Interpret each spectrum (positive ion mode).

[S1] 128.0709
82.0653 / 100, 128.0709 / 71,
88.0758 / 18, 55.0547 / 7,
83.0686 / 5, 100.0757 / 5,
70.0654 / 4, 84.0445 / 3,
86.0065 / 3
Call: C6H10NO2+; most likely C6H9NO2 as [M+H]+. No structure assigned. Confidence 0.82. RT = 4 s.
Structure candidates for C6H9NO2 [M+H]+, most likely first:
7% 2,3,4,5-tetrahydropyridine-2-carboxylic acid, O=C(O)C1CCCC=N1
6% 4-methyl-2,3-dihydro-1H-pyrrole-2-carboxylic acid, CC1=CNC(C(=O)O)C1
87% something else
Annotated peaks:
55.0547 C4H7+ loss of C2H3NO2
82.0653 C5H8N+ loss of CH2O2
100.0757 C5H10NO+ loss of CO
128.0709 C6H10NO2+ (precursor)

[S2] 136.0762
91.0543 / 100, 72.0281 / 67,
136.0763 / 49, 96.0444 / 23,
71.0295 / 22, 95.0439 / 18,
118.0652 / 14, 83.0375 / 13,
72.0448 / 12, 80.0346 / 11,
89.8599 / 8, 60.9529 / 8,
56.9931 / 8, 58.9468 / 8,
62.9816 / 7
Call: Composition C8H10NO+; not identified further. Confidence 0.99. RT = 20 s.
Annotated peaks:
72.0448 C3H6NO+ loss of C5H4
91.0543 C7H7+ loss of CH3NO
96.0444 C5H6NO+ loss of C3H4
118.0652 C8H8N+ loss of H2O
136.0763 C8H10NO+ (precursor)

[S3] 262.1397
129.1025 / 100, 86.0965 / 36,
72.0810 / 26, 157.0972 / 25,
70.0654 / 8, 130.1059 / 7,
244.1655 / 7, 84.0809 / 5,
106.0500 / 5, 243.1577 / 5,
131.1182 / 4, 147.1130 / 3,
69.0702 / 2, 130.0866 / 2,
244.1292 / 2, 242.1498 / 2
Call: C10H20N3O5+; most likely C10H19N3O5 as [M+H]+. No structure assigned. Confidence 0.99. RT = 37 s.
Annotated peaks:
70.0654 C4H8N+ loss of C6H12N2O5
72.0810 C4H10N+ loss of C6H10N2O5
84.0809 C5H10N+ loss of C5H10N2O5
86.0965 C5H12N+ loss of C5H8N2O5
106.0500 C3H8NO3+ loss of C7H12N2O2
129.1025 C6H13N2O+ loss of C4H7NO4
157.0972 C7H13N2O2+ loss of C3H7NO3

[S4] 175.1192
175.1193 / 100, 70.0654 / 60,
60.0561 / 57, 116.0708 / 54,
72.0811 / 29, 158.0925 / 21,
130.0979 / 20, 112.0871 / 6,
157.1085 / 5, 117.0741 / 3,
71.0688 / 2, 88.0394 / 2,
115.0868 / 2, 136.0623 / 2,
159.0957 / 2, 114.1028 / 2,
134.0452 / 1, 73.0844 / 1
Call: Level 2: Arginine | C6H14N4O2 | [M+H]+ | N=C(N)NCCCC(N)C(=O)O. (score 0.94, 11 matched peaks). RT = 37 s.
Annotated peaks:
70.0654 C4H8N+ loss of C2H7N3O2
72.0811 C4H10N+ loss of C2H5N3O2
112.0871 C5H10N3+ loss of CH5NO2
114.1028 C5H12N3+ loss of CH3NO2
115.0868 C5H11N2O+ loss of CH4N2O
116.0708 C5H10NO2+ (*CCCC(N)C(=O)O)
130.0979 C5H12N3O+ loss of CH3NO
157.1085 C6H13N4O+ loss of H2O
158.0925 C6H12N3O2+ loss of NH3
175.1193 C6H15N4O2+ (precursor)

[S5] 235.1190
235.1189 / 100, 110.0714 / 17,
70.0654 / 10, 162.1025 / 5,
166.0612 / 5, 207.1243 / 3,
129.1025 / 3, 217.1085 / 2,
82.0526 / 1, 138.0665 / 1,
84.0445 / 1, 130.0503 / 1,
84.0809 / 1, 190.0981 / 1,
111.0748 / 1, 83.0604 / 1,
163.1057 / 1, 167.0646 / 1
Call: [M+H]+ of Cyclo(his-pro) (C11H14N4O2); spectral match. O=C1NC(Cc2cnc[nH]2)C(=O)N2CCCC12. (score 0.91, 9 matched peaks). RT = 38 s.
Annotated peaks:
70.0654 C4H8N+ loss of C7H7N3O2
110.0714 C5H8N3+ loss of C6H7NO2
138.0665 C6H8N3O+ loss of C5H7NO
162.1025 C9H12N3+ loss of C2H3NO2
166.0612 C7H8N3O2+ loss of C4H7N
190.0981 C10H12N3O+ loss of CH3NO
207.1243 C10H15N4O+ loss of CO
217.1085 C11H13N4O+ loss of H2O
235.1189 C11H15N4O2+ (precursor)

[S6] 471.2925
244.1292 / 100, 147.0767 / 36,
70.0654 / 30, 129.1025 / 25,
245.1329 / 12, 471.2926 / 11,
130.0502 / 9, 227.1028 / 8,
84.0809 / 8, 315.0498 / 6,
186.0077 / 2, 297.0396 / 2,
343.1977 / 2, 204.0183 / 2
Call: C21H39N6O6+; most likely C21H38N6O6 as [M+H]+. No structure assigned. Class: Carboxylic acids and derivatives. Confidence 0.97. RT = 40 s.
Structure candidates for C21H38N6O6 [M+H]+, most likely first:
20% CC(C)C(NC(=O)C(N)CCCCN)C(=O)N1CCCC1C(=O)NC(CCC(N)=O)C(=O)O (in silico)
80% something else
Annotated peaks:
70.0654 C4H8N+
84.0809 C5H10N+
129.1025 C6H13N2O+
130.0502 C5H8NO3+
147.0767 C5H11N2O3+
227.1028 C10H15N2O4+
244.1292 C10H18N3O4+
471.2926 C21H39N6O6+ (precursor)

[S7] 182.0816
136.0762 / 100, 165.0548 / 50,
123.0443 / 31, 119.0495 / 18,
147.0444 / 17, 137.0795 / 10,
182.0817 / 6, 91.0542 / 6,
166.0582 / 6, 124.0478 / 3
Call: Neutral formula C9H11NO3 ([M+H]+); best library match Tyrosine, SMILES NC(Cc1ccc(O)cc1)C(=O)O. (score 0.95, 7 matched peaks). RT = 42 s.
Annotated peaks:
91.0542 C7H7+ loss of C2H5NO3
119.0495 C8H7O+ loss of CH5NO2
123.0443 C7H7O2+ loss of C2H5NO
136.0762 C8H10NO+ loss of CH2O2
147.0444 C9H7O2+ loss of H2O + NH3
165.0548 C9H9O3+ loss of NH3
182.0817 C9H12NO3+ (precursor)

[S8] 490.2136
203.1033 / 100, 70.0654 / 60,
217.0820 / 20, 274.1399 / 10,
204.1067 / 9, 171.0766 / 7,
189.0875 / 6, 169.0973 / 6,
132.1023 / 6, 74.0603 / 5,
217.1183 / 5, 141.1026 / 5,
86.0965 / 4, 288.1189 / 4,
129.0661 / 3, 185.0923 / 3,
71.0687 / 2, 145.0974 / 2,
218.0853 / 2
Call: C19H32N5O10+; most likely C19H31N5O10 as [M+H]+. No structure assigned. Confidence 0.99. RT = 42 s.
Annotated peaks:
70.0654 C4H8N+
74.0603 C3H8NO+
132.1023 C6H14NO2+
141.1026 C7H13N2O+
169.0973 C8H13N2O2+
171.0766 C7H11N2O3+
189.0875 C7H13N2O4+
203.1033 C8H15N2O4+
217.0820 C8H13N2O5+
217.1183 C9H17N2O4+
274.1399 C11H20N3O5+

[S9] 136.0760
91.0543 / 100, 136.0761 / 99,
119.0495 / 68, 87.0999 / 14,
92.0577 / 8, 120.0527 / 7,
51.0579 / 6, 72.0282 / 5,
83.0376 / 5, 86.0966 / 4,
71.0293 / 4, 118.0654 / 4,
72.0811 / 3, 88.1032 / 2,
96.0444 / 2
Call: Composition C8H10NO+; not identified further. Possibly formed in the source. Confidence 1.00. RT = 43 s.
Annotated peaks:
91.0543 C7H7+ loss of CH3NO
119.0495 C8H7O+ loss of NH3
136.0761 C8H10NO+ (precursor)

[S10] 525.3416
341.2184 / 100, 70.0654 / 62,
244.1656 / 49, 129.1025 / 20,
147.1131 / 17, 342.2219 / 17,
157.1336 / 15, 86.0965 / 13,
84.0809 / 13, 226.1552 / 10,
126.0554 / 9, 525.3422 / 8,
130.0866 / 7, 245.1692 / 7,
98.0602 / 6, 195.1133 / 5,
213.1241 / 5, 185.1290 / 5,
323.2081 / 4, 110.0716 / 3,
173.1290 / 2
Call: C25H45N6O6+; most likely C25H44N6O6 as [M+H]+. No structure assigned. Class: Polypeptides. Confidence 0.98. RT = 47 s.
Structure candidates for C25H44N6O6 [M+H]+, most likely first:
15% CCC(C)C(NC(=O)C(C)N)C(=O)N1CCCC1C(=O)N1CCCC1C(=O)NC(CCCCN)C(=O)O (in silico)
9% CC(C)CC(NC(=O)C(C)N)C(=O)N1CCCC1C(=O)N1CCCC1C(=O)NC(CCCCN)C(=O)O (in silico)
76% something else
Annotated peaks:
70.0654 C4H8N+
84.0809 C5H10N+
86.0965 C5H12N+
98.0602 C5H8NO+
126.0554 C6H8NO2+
129.1025 C6H13N2O+
130.0866 C6H12NO2+
147.1131 C6H15N2O2+
157.1336 C8H17N2O+
185.1290 C9H17N2O2+
195.1133 C10H15N2O2+
213.1241 C10H17N2O3+
226.1552 C11H20N3O2+
244.1656 C11H22N3O3+
323.2081 C16H27N4O3+
341.2184 C16H29N4O4+ loss of C9H16N2O2
525.3422 C25H45N6O6+ (precursor)

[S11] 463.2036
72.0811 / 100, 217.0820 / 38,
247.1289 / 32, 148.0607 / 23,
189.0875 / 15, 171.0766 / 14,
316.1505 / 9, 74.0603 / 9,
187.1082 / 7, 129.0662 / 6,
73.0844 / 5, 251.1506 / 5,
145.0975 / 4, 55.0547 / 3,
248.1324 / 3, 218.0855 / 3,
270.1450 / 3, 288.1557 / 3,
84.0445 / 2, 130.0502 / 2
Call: C18H31N4O10+; most likely C18H30N4O10 as [M+H]+. No structure assigned. Confidence 1.00. RT = 50 s.
Structure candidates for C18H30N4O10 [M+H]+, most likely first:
21% CC(C)C(NC(=O)C(CC(=O)O)NC(=O)C(N)C(C)O)C(=O)NC(CCC(=O)O)C(=O)O (in silico)
79% something else
Annotated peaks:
72.0811 C4H10N+
74.0603 C3H8NO+
129.0662 C5H9N2O2+
145.0975 C6H13N2O2+
148.0607 C5H10NO4+
171.0766 C7H11N2O3+
187.1082 C8H15N2O3+
189.0875 C7H13N2O4+
217.0820 C8H13N2O5+
247.1289 C10H19N2O5+
251.1506 C12H19N4O2+
316.1505 C13H22N3O6+ loss of C5H9NO4

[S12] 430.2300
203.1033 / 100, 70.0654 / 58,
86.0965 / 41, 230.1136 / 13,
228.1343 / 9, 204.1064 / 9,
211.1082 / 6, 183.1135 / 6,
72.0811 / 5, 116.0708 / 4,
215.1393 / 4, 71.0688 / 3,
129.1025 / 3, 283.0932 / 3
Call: C18H32N5O7+; most likely C18H31N5O7 as [M+H]+. No structure assigned. Confidence 0.98. RT = 53 s.
Structure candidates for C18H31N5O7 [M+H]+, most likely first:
14% CCC(C)C(N)C(=O)NC(CC(N)=O)C(=O)N1CCCC1C(=O)NC(CO)C(=O)O (in silico)
86% something else
Annotated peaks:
70.0654 C4H8N+
72.0811 C4H10N+
86.0965 C5H12N+
116.0708 C5H10NO2+
183.1135 C9H15N2O2+
203.1033 C8H15N2O4+
211.1082 C10H15N2O3+
228.1343 C10H18N3O3+
230.1136 C9H16N3O4+

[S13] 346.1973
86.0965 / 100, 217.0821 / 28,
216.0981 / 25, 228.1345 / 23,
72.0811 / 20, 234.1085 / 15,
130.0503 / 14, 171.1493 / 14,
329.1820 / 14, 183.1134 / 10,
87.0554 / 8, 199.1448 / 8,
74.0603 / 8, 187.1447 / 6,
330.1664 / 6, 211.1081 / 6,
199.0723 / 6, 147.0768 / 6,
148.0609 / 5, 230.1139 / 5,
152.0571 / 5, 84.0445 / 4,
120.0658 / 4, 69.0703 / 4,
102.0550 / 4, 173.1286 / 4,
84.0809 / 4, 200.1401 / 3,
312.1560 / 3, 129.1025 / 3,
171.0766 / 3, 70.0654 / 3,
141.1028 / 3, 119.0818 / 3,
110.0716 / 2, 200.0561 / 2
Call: C15H28N3O6+; most likely C15H27N3O6 as [M+H]+. No structure assigned. Confidence 0.99. RT = 53 s.
Annotated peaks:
72.0811 C4H10N+
74.0603 C3H8NO+
84.0445 C4H6NO+
86.0965 C5H12N+
87.0554 C3H7N2O+
120.0658 C4H10NO3+
130.0503 C5H8NO3+
147.0768 C5H11N2O3+ loss of C10H17NO3
148.0609 C5H10NO4+ loss of C10H18N2O2
171.1493 C9H19N2O+ loss of C6H9NO5
183.1134 C9H15N2O2+ loss of C6H13NO4
187.1447 C9H19N2O2+ loss of C6H9NO4
199.0723 C8H11N2O4+ loss of C7H17NO2
199.1448 C10H19N2O2+ loss of C5H9NO4
211.1081 C10H15N2O3+ loss of C5H13NO3
216.0981 C8H14N3O4+ loss of C7H14O2
217.0821 C8H13N2O5+ loss of C7H15NO
228.1345 C10H18N3O3+ loss of C5H10O3
230.1139 C9H16N3O4+ loss of C6H12O2
234.1085 C8H16N3O5+ loss of C7H12O
330.1664 C14H24N3O6+ loss of CH4

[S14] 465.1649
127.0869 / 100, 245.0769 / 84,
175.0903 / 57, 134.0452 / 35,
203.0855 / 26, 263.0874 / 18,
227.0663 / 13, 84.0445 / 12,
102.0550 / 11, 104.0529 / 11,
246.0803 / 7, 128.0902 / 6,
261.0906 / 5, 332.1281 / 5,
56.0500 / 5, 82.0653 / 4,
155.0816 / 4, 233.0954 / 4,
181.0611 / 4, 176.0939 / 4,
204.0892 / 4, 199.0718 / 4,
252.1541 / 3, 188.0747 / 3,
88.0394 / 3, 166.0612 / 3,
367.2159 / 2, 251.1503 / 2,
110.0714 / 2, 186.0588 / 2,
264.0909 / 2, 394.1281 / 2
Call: C17H29N4O9S+; most likely C17H28N4O9S as [M+H]+. No structure assigned. Confidence 0.97. RT = 54 s.
Structure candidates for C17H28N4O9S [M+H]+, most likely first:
22% CSCCC(NC(=O)C(C)N)C(=O)NC(CCC(=O)O)C(=O)NC(CC(=O)O)C(=O)O (in silico)
78% something else
Annotated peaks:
56.0500 C3H6N+
82.0653 C5H8N+
84.0445 C4H6NO+
102.0550 C4H8NO2+
104.0529 C4H10NS+
127.0869 C6H11N2O+
134.0452 C4H8NO4+
155.0816 C7H11N2O2+
175.0903 C7H15N2OS+
227.0663 C9H11N2O5+
233.0954 C9H17N2O3S+
245.0769 C9H13N2O6+
261.0906 C10H17N2O4S+
263.0874 C9H15N2O7+
332.1281 C13H22N3O5S+ loss of C4H7NO4

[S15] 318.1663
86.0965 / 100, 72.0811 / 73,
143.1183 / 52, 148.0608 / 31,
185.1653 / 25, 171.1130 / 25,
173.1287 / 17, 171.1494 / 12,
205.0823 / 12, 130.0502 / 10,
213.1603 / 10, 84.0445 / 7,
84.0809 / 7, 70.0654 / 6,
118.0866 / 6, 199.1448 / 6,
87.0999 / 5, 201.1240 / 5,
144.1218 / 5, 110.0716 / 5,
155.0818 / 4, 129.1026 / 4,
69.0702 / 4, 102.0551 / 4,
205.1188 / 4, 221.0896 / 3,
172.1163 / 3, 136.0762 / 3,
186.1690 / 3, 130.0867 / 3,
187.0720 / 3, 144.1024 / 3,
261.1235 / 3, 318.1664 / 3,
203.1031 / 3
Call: C13H24N3O6+; most likely C13H23N3O6 as [M+H]+. No structure assigned. Confidence 0.96. RT = 56 s.
Structure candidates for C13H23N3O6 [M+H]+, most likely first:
9% Ala-Val-Glu, CC(N)C(=O)NC(C(=O)NC(CCC(=O)O)C(=O)O)C(C)C
7% Val-Ala-Glu, CC(NC(=O)C(N)C(C)C)C(=O)NC(CCC(=O)O)C(=O)O
3% Gly-Ile-Glu, CCC(C)C(NC(=O)CN)C(=O)NC(CCC(=O)O)C(=O)O
81% something else
Annotated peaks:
69.0702 C5H9+
70.0654 C4H8N+
72.0811 C4H10N+
84.0445 C4H6NO+
84.0809 C5H10N+
86.0965 C5H12N+
110.0716 C5H8N3+
118.0866 C5H12NO2+
129.1026 C6H13N2O+ loss of C7H11NO5
130.0502 C5H8NO3+ loss of C8H16N2O3
143.1183 C7H15N2O+ loss of C6H9NO5
148.0608 C5H10NO4+ loss of C8H14N2O2
155.0818 C7H11N2O2+ loss of C6H13NO4
171.1130 C8H15N2O2+ loss of C5H9NO4
171.1494 C9H19N2O+ loss of C4H5NO5
173.1287 C8H17N2O2+ loss of C5H7NO4
185.1653 C10H21N2O+ loss of C3H3NO5
199.1448 C10H19N2O2+ loss of C3H5NO4
201.1240 C9H17N2O3+ loss of C4H7NO3
205.0823 C7H13N2O5+ loss of C6H11NO
213.1603 C11H21N2O2+ loss of C2H3NO4
318.1664 C13H24N3O6+ (precursor)

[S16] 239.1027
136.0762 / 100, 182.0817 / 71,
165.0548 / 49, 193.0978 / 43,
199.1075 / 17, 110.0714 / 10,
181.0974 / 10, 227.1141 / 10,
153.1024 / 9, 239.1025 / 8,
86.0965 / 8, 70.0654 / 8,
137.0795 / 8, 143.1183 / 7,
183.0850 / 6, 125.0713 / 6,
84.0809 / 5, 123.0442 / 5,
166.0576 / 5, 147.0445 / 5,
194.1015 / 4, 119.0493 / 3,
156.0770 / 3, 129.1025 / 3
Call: [M+H]+ of Gly-Tyr (C11H14N2O4); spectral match. NCC(=O)NC(Cc1ccc(O)cc1)C(=O)O. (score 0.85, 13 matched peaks). RT = 56 s.
Annotated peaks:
70.0654 C4H8N+ loss of C7H7NO4
84.0809 C5H10N+ loss of C6H5NO4
86.0965 C5H12N+ loss of C6H3NO4
119.0493 C8H7O+ loss of C3H8N2O3
123.0442 C7H7O2+ loss of C4H8N2O2
136.0762 C8H10NO+ tyrosine immonium
147.0445 C9H7O2+ loss of C2H8N2O2
165.0548 C9H9O3+ (*C(Cc1ccc(O)cc1)C(=O)O)
182.0817 C9H12NO3+ (*NC(Cc1ccc(O)cc1)C(=O)O)
193.0978 C10H13N2O2+ loss of CH2O2
239.1025 C11H15N2O4+ (precursor)

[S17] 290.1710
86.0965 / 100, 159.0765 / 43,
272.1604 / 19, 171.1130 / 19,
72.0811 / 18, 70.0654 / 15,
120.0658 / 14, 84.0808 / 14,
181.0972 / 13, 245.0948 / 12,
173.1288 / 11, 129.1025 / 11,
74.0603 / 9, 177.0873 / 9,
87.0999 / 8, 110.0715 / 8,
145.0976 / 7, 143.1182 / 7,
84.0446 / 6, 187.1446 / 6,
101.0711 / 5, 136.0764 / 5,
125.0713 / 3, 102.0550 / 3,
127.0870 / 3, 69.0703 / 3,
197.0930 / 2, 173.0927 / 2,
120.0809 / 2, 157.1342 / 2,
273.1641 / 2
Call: C12H24N3O5+; most likely C12H23N3O5 as [M+H]+. No structure assigned. Confidence 0.99. RT = 57 s.
Annotated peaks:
70.0654 C4H8N+
72.0811 C4H10N+
74.0603 C3H8NO+
84.0446 C4H6NO+
84.0808 C5H10N+
86.0965 C5H12N+
101.0711 C4H9N2O+ loss of C8H15NO4
110.0715 C5H8N3+ loss of C7H16O5
120.0658 C4H10NO3+ loss of C8H14N2O2
129.1025 C6H13N2O+ loss of C6H11NO4
136.0764 C8H10NO+ loss of C4H14N2O4
143.1182 C7H15N2O+ loss of C5H9NO4
145.0976 C6H13N2O2+ loss of C6H11NO3
159.0765 C6H11N2O3+ loss of C6H13NO2
171.1130 C8H15N2O2+ loss of C4H9NO3
173.1288 C8H17N2O2+ loss of C4H7NO3
177.0873 C6H13N2O4+ loss of C6H11NO
181.0972 C9H13N2O2+ loss of C3H11NO3
187.1446 C9H19N2O2+ loss of C3H5NO3
272.1604 C12H22N3O4+ loss of H2O

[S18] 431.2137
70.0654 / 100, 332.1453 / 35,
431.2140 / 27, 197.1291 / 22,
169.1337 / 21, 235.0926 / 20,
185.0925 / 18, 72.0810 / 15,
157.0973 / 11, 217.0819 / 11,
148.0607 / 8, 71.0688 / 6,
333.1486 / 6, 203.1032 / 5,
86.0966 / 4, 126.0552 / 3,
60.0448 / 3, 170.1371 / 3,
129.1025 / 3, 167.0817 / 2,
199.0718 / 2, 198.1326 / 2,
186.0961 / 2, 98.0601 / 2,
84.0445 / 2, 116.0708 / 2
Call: C18H31N4O8+; most likely C18H30N4O8 as [M+H]+. No structure assigned. Confidence 1.00. RT = 57 s.
Structure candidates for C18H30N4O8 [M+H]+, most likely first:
20% CC(C)C(N)C(=O)N1CCCC1C(=O)NC(CO)C(=O)NC(CCC(=O)O)C(=O)O (in silico)
80% something else
Annotated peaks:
70.0654 C4H8N+
72.0810 C4H10N+
86.0966 C5H12N+
148.0607 C5H10NO4+
157.0973 C7H13N2O2+
169.1337 C9H17N2O+
185.0925 C8H13N2O3+
197.1291 C10H17N2O2+
203.1032 C8H15N2O4+
217.0819 C8H13N2O5+
235.0926 C8H15N2O6+ loss of C10H16N2O2
332.1453 C13H22N3O7+ loss of C5H9NO
431.2140 C18H31N4O8+ (precursor)

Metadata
Source: Staphylococcus aureus
Instrument: Q Exactive
Preparation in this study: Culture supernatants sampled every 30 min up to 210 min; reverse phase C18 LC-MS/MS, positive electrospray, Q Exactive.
Medium: RPMI + 10% LB
Material: culture supernatant
Time: 060 min
Method: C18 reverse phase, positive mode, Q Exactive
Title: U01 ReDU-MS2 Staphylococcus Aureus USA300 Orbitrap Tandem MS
